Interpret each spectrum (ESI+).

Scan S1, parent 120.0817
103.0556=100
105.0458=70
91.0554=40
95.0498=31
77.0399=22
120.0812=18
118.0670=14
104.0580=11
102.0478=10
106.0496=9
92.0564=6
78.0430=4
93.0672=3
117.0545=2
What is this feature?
The ion is C8H10N+. RT 0.5 min.
Fragment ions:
- 120.0812 C8H10N+ (precursor)
- 103.0556 C8H7+ (loss of NH3)
- 91.0554 C7H7+ (loss of CH3N)
- 77.0399 C6H5+ (loss of C2H5N)

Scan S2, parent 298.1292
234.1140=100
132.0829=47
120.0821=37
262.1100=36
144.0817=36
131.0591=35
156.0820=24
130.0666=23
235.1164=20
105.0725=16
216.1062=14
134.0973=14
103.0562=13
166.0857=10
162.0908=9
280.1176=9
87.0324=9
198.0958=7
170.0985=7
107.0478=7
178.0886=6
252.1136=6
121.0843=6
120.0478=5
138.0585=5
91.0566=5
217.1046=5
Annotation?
Ion C14H20NO6+, likely [M+H]+ of C14H19NO6; structure open. Class: Carboxylic acids and derivatives. RT 0.6 min.
Possible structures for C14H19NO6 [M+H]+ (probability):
- O=C(O)C(Cc1ccccc1)NCC1(O)OCC(O)C1O: 0.28
- O=CC(NC(Cc1ccccc1)C(=O)O)C(O)C(O)CO (in silico): 0.05
- O=C(O)C(Cc1ccccc1)N=CC(O)C(O)C(O)CO (in silico): 0.03
- none of these: 0.64
Fragment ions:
- 280.1176 C14H18NO5+ (loss of H2O)
- 262.1100 C14H16NO4+ (loss of 2 H2O)
- 234.1140 C13H16NO3+ (loss of CH2O2 + H2O)
- 178.0886 C10H12NO2+ (loss of C4H8O4)
- 170.0985 C12H12N+ (loss of C2H8O6)
- 166.0857 C9H12NO2+ (loss of C5H8O4)
- 162.0908 C10H12NO+ (loss of C4H8O5)
- 156.0820 C11H10N+ (loss of C3H10O6)
- 144.0817 C10H10N+ (loss of C4H10O6)
- 134.0973 C9H12N+ (loss of C5H8O6)
- 132.0829 C9H10N+ (loss of C5H10O6)
- 130.0666 C9H8N+ (loss of C5H12O6)
- 120.0821 C8H10N+ (loss of C6H10O6)
- 103.0562 C8H7+ (loss of C6H13NO6)

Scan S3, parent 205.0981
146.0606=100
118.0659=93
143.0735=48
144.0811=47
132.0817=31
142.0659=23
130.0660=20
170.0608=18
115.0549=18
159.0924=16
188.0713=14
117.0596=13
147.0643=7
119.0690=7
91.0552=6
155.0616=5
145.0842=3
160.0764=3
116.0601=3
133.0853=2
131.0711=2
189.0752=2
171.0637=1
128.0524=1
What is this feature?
Putatively Tryptophan (C11H12N2O2, [M+H]+): NC(Cc1c[nH]c2ccccc12)C(=O)O. (Organoheterocyclic compounds / Indoles and derivatives). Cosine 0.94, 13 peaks. RT 0.9 min.
Fragment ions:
- 188.0713 C11H10NO2+ (loss of NH3)
- 170.0608 C11H8NO+ (loss of H2O + NH3)
- 159.0924 C10H11N2+ tryptophan immonium
- 146.0606 C9H8NO+ (loss of C2H5NO)
- 144.0811 C10H10N+ (loss of CH3NO2)
- 142.0659 C10H8N+ (loss of CH5NO2)
- 132.0817 C9H10N+ (loss of C2H3NO2)
- 130.0660 C9H8N+ indolylmethyl (quinolinium)
- 118.0659 C8H8N+ (loss of C3H5NO2)
- 115.0549 C9H7+ (loss of C2H6N2O2)
- 91.0552 C7H7+ (loss of C4H6N2O2)

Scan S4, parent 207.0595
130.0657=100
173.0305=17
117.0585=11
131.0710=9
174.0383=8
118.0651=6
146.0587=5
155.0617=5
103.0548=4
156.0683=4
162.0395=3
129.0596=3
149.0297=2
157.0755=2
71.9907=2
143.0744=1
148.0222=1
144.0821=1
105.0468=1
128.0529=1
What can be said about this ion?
Ion C10H11N2OS+, likely [M+H]+ of C10H10N2OS; structure open. Class: Indoles and derivatives. RT 1.1 min.
Possible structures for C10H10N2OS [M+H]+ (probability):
- N-hydroxy-2-(1H-indol-3-yl)ethanethioamide, ON=C(S)Cc1c[nH]c2ccccc12: 0.41
- none of these: 0.59
Fragment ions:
- 155.0617 C10H7N2+ (loss of H4OS)
- 130.0657 C9H8N+ (loss of CH3NOS)
- 118.0651 C8H8N+ (loss of C2H3NOS)
- 103.0548 C8H7+ (loss of C2H4N2OS)

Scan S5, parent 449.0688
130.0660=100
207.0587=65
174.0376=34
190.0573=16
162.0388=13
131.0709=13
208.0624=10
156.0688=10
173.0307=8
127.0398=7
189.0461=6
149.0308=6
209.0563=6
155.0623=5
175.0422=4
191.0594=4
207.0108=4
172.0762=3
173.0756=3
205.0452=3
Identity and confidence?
[M+H]+ of Indolylmethyl glucosinolate (C16H20N2O9S2); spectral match. O=S(=O)(O)ON=C(Cc1c[nH]c2ccccc12)SC1OC(CO)C(O)C(O)C1O No standard was run, so an isomer is possible. Class: Organooxygen compounds. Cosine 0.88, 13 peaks. RT 1.1 min.
Fragment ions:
- 207.0587 C10H11N2OS+
- 174.0376 C10H8NS+
- 173.0756 C7H13N2OS+
- 173.0307 C3H9O8+
- 172.0762 C11H10NO+
- 162.0388 C9H8NS+
- 155.0623 C10H7N2+
- 130.0660 C9H8N+ indolylmethyl (quinolinium)
- 127.0398 C6H7O3+

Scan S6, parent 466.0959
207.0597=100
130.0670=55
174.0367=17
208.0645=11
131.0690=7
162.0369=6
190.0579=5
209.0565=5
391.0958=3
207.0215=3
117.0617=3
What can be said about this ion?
Ion C16H24N3O9S2+, likely [M+NH4]+ of C16H20N2O9S2; structure open. Class: Organooxygen compounds. RT 1.1 min.
Possible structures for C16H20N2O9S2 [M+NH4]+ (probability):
- Indolylmethyl glucosinolate, O=S(=O)(O)ON=C(Cc1c[nH]c2ccccc12)SC1OC(CO)C(O)C(O)C1O: 0.30
- O=S(=O)(O)ON=C(Cc1cc2ccccc2[nH]1)SC1OC(CO)C(O)C(O)C1O: 0.05
- none of these: 0.65
Fragment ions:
- 209.0565 C9H9N2O4+
- 207.0597 C10H11N2OS+
- 162.0369 C9H8NS+
- 130.0670 C9H8N+

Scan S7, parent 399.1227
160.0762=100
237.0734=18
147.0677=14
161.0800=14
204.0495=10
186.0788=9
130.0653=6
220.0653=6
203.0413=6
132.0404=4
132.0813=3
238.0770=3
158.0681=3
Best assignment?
Ion C17H23N2O7S+, likely [M+H]+ of C17H22N2O7S; structure open. RT 2.5 min.
Possible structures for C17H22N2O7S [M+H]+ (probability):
- COc1cccc2[nH]cc(CC(=NO)SC3OC(CO)C(O)C(O)C3O)c12: 0.49
- none of these: 0.51
Fragment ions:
- 220.0653 C8H14NO4S+ (loss of C9H9NO3)
- 186.0788 C8H12NO4+
- 160.0762 C10H10NO+
- 130.0653 C9H8N+

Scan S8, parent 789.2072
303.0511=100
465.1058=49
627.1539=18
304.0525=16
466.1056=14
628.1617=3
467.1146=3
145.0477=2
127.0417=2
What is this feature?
The ion is C33H41O22+. Class: Flavonoids. RT 2.8 min.
Fragment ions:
- 627.1539 C27H31O17+ (loss of C6H10O5)
- 465.1058 C21H21O12+
- 303.0511 C15H11O7+

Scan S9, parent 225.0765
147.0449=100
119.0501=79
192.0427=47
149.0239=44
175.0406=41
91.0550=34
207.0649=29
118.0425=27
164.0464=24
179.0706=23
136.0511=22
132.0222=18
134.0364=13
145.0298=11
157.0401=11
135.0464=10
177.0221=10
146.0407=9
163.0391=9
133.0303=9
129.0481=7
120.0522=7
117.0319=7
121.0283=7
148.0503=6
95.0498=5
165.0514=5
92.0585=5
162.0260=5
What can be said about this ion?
Level 3: C11H12O5 | [M+H]+ | Sinapic acid or isomer | COc1cc(C=CC(=O)O)cc(OC)c1O. (Phenylpropanoids and polyketides > Cinnamic acids and derivatives). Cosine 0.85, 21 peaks. RT 3.1 min.
Fragment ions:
- 207.0649 C11H11O4+ (loss of H2O)
- 179.0706 C10H11O3+ (loss of CH2O2)
- 175.0406 C10H7O3+ (loss of CH6O2)
- 163.0391 C9H7O3+ (loss of C2H6O2)
- 149.0239 C8H5O3+ (loss of C3H8O2)
- 147.0449 C9H7O2+ (loss of C2H6O3)
- 145.0298 C9H5O2+ (loss of C2H8O3)
- 133.0303 C8H5O2+ (loss of C3H8O3)
- 121.0283 C7H5O2+ (loss of C4H8O3)
- 119.0501 C8H7O+ (loss of C3H6O4)
- 95.0498 C6H7O+ (loss of C5H6O4)
- 91.0550 C7H7+ (loss of C4H6O5)

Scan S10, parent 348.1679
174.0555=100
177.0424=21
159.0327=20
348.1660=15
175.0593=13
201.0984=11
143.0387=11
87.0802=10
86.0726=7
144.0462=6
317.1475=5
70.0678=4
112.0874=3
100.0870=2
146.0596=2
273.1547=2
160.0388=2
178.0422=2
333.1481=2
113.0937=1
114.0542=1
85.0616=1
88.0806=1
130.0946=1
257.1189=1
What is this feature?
Ion C16H22N5O4+, likely [M+H]+ of C16H21N5O4; structure open. Class: Carboxylic acids and derivatives. RT 3.7 min.
Fragment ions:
- 348.1660 C16H22N5O4+ (precursor)
- 201.0984 C7H13N4O3+ (loss of C9H9NO)
- 177.0424 C7H5N4O2+ (loss of C9H17NO2)
- 174.0555 C10H8NO2+ (loss of C6H14N4O2)
- 144.0462 C9H6NO+
- 87.0802 C5H11O+
- 86.0726 C3H8N3+

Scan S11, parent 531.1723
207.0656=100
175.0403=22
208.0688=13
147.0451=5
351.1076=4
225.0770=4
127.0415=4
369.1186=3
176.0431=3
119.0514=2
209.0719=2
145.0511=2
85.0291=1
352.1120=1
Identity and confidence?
The ion is C23H31O14+. Class: Cinnamic acids and derivatives. RT 4.2 min.
Fragment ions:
- 351.1076 C17H19O8+ (loss of C6H12O6)
- 225.0770 C11H13O5+
- 207.0656 C11H11O4+
- 175.0403 C10H7O3+
- 147.0451 C9H7O2+

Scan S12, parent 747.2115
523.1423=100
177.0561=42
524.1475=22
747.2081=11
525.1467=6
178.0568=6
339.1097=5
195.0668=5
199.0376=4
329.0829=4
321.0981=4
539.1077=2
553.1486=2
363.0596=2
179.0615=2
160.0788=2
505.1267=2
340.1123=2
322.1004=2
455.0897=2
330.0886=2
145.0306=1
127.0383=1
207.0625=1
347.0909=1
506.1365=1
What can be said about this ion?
Ion C33H40NaO18+, likely [M+Na]+ of C33H40O18; structure open. Class: Cinnamic acids and derivatives. RT 4.3 min.
Possible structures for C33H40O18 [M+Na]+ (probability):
- 2-Feruloyl-1-sinapoylgentiobiose, COc1cc(C=CC(=O)OC2C(OC(=O)C=Cc3cc(OC)c(O)c(OC)c3)OC(COC3OC(CO)C(O)C(O)C3O)C(O)C2O)ccc1O: 0.14
- none of these: 0.86
Fragment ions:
- 747.2081 C33H40NaO18+ (precursor)
- 195.0668 C10H11O4+
- 177.0561 C10H9O3+

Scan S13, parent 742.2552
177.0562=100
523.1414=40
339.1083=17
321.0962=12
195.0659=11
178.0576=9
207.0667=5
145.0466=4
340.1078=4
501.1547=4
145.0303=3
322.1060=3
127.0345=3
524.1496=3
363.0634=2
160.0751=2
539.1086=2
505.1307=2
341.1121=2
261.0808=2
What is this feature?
The ion is C33H44NO18+. RT 4.3 min.
Fragment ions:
- 339.1083 C16H19O8+
- 321.0962 C16H17O7+
- 207.0667 C11H11O4+
- 195.0659 C10H11O4+
- 177.0562 C10H9O3+

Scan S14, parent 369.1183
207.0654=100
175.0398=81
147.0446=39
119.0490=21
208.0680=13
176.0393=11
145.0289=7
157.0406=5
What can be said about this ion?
The ion is C17H21O9+. Class: Cinnamic acids and derivatives. RT 4.4 min.
Fragment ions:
- 207.0654 C11H11O4+ (loss of C6H10O5)
- 175.0398 C10H7O3+ (loss of C7H14O6)
- 147.0446 C9H7O2+
- 145.0289 C9H5O2+
- 119.0490 C8H7O+

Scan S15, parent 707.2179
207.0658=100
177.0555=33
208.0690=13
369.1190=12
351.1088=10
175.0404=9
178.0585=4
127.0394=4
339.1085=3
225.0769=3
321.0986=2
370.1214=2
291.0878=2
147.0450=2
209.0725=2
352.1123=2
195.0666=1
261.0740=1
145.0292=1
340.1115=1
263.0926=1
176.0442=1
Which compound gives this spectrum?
The ion is C33H39O17+. Class: Cinnamic acids and derivatives. RT 4.5 min.
Possible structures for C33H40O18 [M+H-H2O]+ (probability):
- 2-Feruloyl-1-sinapoylgentiobiose, COc1cc(C=CC(=O)OC2C(OC(=O)C=Cc3cc(OC)c(O)c(OC)c3)OC(COC3OC(CO)C(O)C(O)C3O)C(O)C2O)ccc1O: 0.06
- Arillanin A, COc1cc(C=CC(=O)OC2C(O)C(CO)OC2(CO)OC2OC(COC(=O)C=Cc3cc(OC)c(O)c(OC)c3)C(O)C(O)C2O)ccc1O: 0.04
- COc1cc(C=CC(=O)OC2C(O)C(CO)OC(OC3(CO)OC(COC(=O)C=Cc4cc(OC)c(O)c(OC)c4)C(O)C3O)C2O)ccc1O: 0.03
- none of these: 0.87
Fragment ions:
- 369.1190 C17H21O9+
- 351.1088 C17H19O8+
- 207.0658 C11H11O4+
- 177.0555 C10H9O3+
- 175.0404 C10H7O3+
- 127.0394 C6H7O3+

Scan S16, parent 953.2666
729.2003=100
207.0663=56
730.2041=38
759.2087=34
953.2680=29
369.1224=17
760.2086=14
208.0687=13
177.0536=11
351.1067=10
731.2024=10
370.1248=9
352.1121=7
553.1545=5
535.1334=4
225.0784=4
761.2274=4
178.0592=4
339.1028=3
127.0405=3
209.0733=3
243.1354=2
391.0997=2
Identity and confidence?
Ion C44H50NaO22+, likely [M+Na]+ of C44H50O22; structure open. Class: Cinnamic acids and derivatives. RT 4.6 min.
Possible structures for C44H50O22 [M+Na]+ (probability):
- 2-Feruloyl-1,2'-disinapoylgentiobiose, COc1cc(C=CC(=O)OC2C(OC(=O)C=Cc3cc(OC)c(O)c(OC)c3)OC(COC3OC(CO)C(O)C(O)C3OC(=O)C=Cc3cc(OC)c(O)c(OC)c3)C(O)C2O)ccc1O: 0.21
- COc1cc(C=CC(=O)OC2C(OC(=O)C=Cc3cc(OC)c(O)c(OC)c3)OC(COC3OC(COC(=O)C=Cc4cc(OC)c(O)c(OC)c4)C(O)C(O)C3O)C(O)C2O)ccc1O (in silico): 0.05
- COc1cc(C=CC(=O)OC2C(OCC3OC(OC(=O)C=Cc4cc(OC)c(O)c(OC)c4)C(OC(=O)C=Cc4cc(OC)c(O)c(OC)c4)C(O)C3O)OC(CO)C(O)C2O)ccc1O (in silico): 0.04
- none of these: 0.70
Fragment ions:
- 953.2680 C44H50NaO22+ (precursor)
- 369.1224 C17H21O9+
- 207.0663 C11H11O4+
- 177.0536 C8H10NaO3+

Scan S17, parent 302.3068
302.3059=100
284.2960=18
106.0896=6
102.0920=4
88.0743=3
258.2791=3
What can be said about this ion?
The ion is C18H40NO2+. RT 6.4 min.
Fragment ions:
- 302.3059 C18H40NO2+ (precursor)
- 284.2960 C18H38NO+ (loss of H2O)
- 258.2791 C16H36NO+ (loss of C2H4O)

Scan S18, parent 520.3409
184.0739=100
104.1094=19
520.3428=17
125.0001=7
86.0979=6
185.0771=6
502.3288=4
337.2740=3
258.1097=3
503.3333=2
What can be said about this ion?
C26H50NO7P, seen as [M+H]+: LPC 18:2. The chain is known only by its carbons and double bonds. (lysophosphatidylcholine). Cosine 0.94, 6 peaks. RT 6.8 min.
Fragment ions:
- 520.3428 C26H51NO7P+ (precursor)
- 502.3288 C26H49NO6P+ (loss of H2O)
- 184.0739 C5H15NO4P+
- 125.0001 C2H6O4P+
- 86.0979 C5H12N+

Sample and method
Source given for the study: food metagenome
Mass spectrometer: maXis
Study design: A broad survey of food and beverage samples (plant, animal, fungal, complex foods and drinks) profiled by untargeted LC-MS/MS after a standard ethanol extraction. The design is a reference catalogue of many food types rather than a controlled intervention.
Food category: food_source_plant
Material: Broccoli_raw
Method: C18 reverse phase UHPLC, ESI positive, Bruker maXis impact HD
Extract: ethanol-water (19:1)
Setting: solid material, frozen
Dataset: GFOP - Food - Beverage - Data set 1
Tags: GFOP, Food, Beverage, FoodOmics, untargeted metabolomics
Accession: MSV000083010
